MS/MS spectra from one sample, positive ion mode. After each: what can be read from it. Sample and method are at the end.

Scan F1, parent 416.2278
202.107 999 C9H16NO4+
216.123 928 C10H18NO4+
416.228 661 precursor
123.117 536 C9H15+
159.065 230 C7H11O4+
145.049 201 C6H9O4+
81.070 140 C6H9+
84.081 112 C5H10N+
102.091 111 C5H12NO+
115.039 103 C5H7O3+
99.044 59 C5H7O2+
217.126 52
203.111 52
176.092 47 C7H14NO4+
162.076 44 C6H12NO4+
228.123 38
58.066 37
242.139 35
86.096 28
95.085 25
101.023 22
124.120 20
67.055 20
57.070 18
284.185 16
133.049 16
298.202 14
72.081 12
ID: Likely formula C20H33NO8 ([M+H]+, ion C20H34NO8+). Estimated probability 0.95. RT = 116 s

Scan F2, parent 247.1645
106.086 999 C4H12NO2+ (loss of C7H11NO2)
124.087 698
86.096 566 C5H12N+ (loss of C6H11NO4)
87.100 296
84.960 190
88.076 128 C4H10NO+ (loss of C7H13NO3)
224.928 125
146.118 112 C7H16NO2+ (loss of C4H7NO2)
74.060 88 C3H8NO+ (loss of C8H15NO3)
242.907 69
147.845 63
70.066 55 C4H8N+ (loss of C7H15NO4)
150.077 50 C5H12NO4+ (loss of C6H11N)
54.931 48
ID: Composition C11H23N2O4+; not identified further. Likely class: Carboxylic acids and derivatives. Estimated probability 1.00. RT = 105 s

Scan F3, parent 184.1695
123.117 999 C9H15+ (loss of C2H7NO)
62.060 754 C2H8NO+ (loss of C9H14)
81.070 592 C6H9+ (loss of C5H13NO)
84.960 290
95.086 123 C7H11+ (loss of C4H11NO)
69.034 94 C4H5O+ (loss of C7H17N)
57.070 73 C4H9+ (loss of C7H13NO)
143.997 65
67.055 63 C5H7+ (loss of C6H15NO)
124.120 63
102.970 61
117.980 59
184.169 58 precursor
113.964 53
120.981 41
162.008 40
116.972 25
85.028 22
82.073 22
114.956 21
83.049 20
131.974 20
114.966 20
121.101 19
70.037 18
161.970 18
125.986 17
57.034 16
115.964 15
61.029 14
79.054 13
132.976 13
ID: Composition C11H22NO+; not identified further. Estimated probability 0.99. RT = 116 s

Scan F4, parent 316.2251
86.097 999 C5H12N+
157.134 405 C8H17N2O+ (loss of C7H13NO3)
185.128 265 C9H17N2O2+ (loss of C6H13NO2)
203.139 172 C9H19N2O3+ (loss of C6H11NO)
102.091 135 C5H12NO+
132.102 133 C6H14NO2+ (loss of C9H16N2O2)
69.070 43 C5H9+
123.117 37
232.928 17
87.100 12
158.137 12
81.070 11
202.108 11
ID: Likely formula C15H29N3O4 ([M+H]+, ion C15H30N3O4+). Estimated probability 0.95. RT = 118 s

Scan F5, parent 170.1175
125.096 999 C8H13O+ (loss of CH3NO)
107.086 826 C8H11+ (loss of CH5NO2)
83.086 826 C6H11+ (loss of C3H5NO2)
97.101 751 C7H13+ (loss of C2H3NO2)
170.118 497 precursor
55.055 450 C4H7+ (loss of C5H9NO2)
111.080 439 C7H11O+ (loss of C2H5NO)
88.953 334
135.080 330 C9H11O+ (loss of H2O + NH3)
93.070 287 C7H9+ (loss of C2H7NO2)
124.112 279 C8H14N+ (loss of CH2O2)
79.054 276 C6H7+ (loss of C3H9NO2)
89.071 267
142.123 228
72.045 212 C3H6NO+ (loss of C6H10O)
153.091 211 C9H13O2+ (loss of NH3)
67.055 201 C5H7+ (loss of C4H9NO2)
69.070 179 C5H9+ (loss of C4H7NO2)
100.112 169 C6H14N+ (loss of C3H2O2)
128.951 165
146.962 131
81.070 122 C6H9+ (loss of C3H7NO2)
146.981 100
69.034 97 C4H5O+ (loss of C5H11NO)
109.101 95
106.963 83
148.018 81
57.070 74
109.065 70 C7H9O+ (loss of C2H7NO)
86.060 57
152.107 56 C9H14NO+ (loss of H2O)
130.008 55
147.945 53
55.018 34 C3H3O+ (loss of C6H13NO)
95.085 31 C7H11+ (loss of C2H5NO2)
128.971 30
ID: Level 3: related to the [M+H-H2O]+ ion of Azelaic acid, O=C(O)CCCCCCCC(=O)O, with +HN -O (-0.9840 Da). Ion formula C9H16NO2+. Reads as O replaced by NH (such as acid to amide). The formula is firmer than the structure. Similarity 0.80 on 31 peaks. RT = 114 s

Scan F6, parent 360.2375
360.238 999 precursor
102.091 641 C5H12NO+
146.118 565 C7H16NO2+
159.065 254 C7H11O4+
123.117 196 C9H15+
260.149 173 C12H22NO5+ (loss of C6H12O)
62.060 103 C2H8NO+
220.117 93 C9H18NO5+ (loss of C9H16O)
84.081 71 C5H10N+
81.070 67 C6H9+
72.081 64 C4H10N+
86.096 62 C5H12N+
106.086 56 C4H12NO2+
99.044 54 C5H7O2+
115.039 51 C5H7O3+
132.102 24
70.065 17
88.076 17
172.133 16
128.107 15
301.820 15
243.135 15
103.094 15
143.118 15
57.070 14
189.122 14
80.093 9
ID: Likely formula C18H33NO6 ([M+H]+, ion C18H34NO6+). Estimated probability 0.98. RT = 109 s.
Candidates for C18H33NO6 [M+H]+, with the chance of each: COC(=O)CCC(=O)OC1CC(C)(C)N(OCC(C)(C)O)C(C)(C)C1 (4%) | CC(C)(O)CON1C(C)(C)CC(OC(=O)CCCC(=O)O)CC1(C)C (3%) | CC1(C)CC(O)CC(C)(C)N1CCOCCOC(=O)CCCC(=O)O (in silico) (3%) | other (90%)

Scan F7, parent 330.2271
116.107 999 C6H14NO+
330.227 456 precursor
123.117 257 C9H15+
76.076 93 C3H10NO+
81.070 74 C6H9+
115.039 53 C5H7O3+
84.081 47 C5H10N+
142.123 36
117.111 32
198.185 20
102.091 16
95.086 15
67.054 13
133.049 12
124.120 12
ID: Likely formula C17H31NO5 ([M+H]+, ion C17H32NO5+). Estimated probability 0.97. RT = 116 s.
Candidates for C17H31NO5 [M+H]+, with the chance of each: COCCN1C(C)(C)CC(OC(=O)CCCC(=O)O)CC1(C)C (in silico) (9%) | COCCN1C(C)(C)CC(OC(=O)CCC(=O)OC)CC1(C)C (in silico) (6%) | other (85%)

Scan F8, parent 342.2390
229.155 999 C11H21N2O3+ (loss of C6H11NO)
70.065 749 C4H8N+
86.097 241 C5H12N+
342.240 139 precursor
183.149 122 C10H19N2O+ (loss of C7H13NO3)
211.144 118 C11H19N2O2+ (loss of C6H13NO2)
230.158 70
87.044 32
69.070 20 C5H9+
182.844 16
149.079 15
124.950 15
77.947 13
253.752 13
74.082 12
68.943 12
ID: [M+H]+, C17H31N3O4, CCC(C)C(N)C(=O)N1CCCC1C(=O)NC(C(=O)O)C(C)CC, diprotin A [level 2] A positional isomer or stereoisomer could give the same spectrum. Belongs to Organic acids and derivatives / Carboxylic acids and derivatives. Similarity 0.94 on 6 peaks. RT = 119 s

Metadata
Source given for the study: environmental samples
Instrument: Q Exactive
Preparation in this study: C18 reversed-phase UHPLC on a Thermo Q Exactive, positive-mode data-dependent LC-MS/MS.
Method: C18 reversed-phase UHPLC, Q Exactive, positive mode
Data set: EMP 500 Metabolomics
